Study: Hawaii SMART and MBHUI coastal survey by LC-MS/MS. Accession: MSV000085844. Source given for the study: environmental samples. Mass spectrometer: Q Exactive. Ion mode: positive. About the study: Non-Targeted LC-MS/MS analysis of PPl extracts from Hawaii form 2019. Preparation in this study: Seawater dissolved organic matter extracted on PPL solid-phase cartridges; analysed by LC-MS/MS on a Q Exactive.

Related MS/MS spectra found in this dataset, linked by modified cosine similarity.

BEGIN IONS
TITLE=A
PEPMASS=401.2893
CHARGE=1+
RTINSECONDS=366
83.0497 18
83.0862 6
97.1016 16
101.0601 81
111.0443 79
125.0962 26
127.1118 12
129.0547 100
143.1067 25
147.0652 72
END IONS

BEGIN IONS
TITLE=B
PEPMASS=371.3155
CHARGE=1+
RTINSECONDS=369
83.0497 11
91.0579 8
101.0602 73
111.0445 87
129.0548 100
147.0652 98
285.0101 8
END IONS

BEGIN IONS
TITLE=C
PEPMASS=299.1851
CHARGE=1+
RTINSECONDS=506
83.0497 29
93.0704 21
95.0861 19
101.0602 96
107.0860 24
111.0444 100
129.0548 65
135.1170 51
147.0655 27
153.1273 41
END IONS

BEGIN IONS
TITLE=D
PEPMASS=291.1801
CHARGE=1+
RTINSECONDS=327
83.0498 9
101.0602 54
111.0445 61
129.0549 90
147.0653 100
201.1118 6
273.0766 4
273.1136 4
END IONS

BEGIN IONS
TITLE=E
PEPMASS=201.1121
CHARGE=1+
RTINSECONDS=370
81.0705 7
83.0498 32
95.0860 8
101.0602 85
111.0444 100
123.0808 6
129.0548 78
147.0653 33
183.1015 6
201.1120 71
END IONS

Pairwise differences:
B = E +C12H26 (170.2034)
D = E +C4H10O2 (90.0680)
A = E +C12H24O2 (200.1772)
C = E +C6H10O (98.0730)

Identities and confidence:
B: C22H42O4, [M+H]+: Di(2-ethylhexyl) adipate or an isomer (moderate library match). CCC(CCCC)COC(=O)CCCCC(=O)OCC(CC)CCCC. Class: Lipids and lipid-like molecules / Fatty Acyls.
E: Ion formula C10H17O4+; adduct and structure open.
D: Likely formula C14H26O6 ([M+H]+, ion C14H27O6+). Class: Fatty Acyls.
A: Best ion formula, uncertain: C22H41O6+.
C: Ion formula C16H27O5+; adduct and structure open.
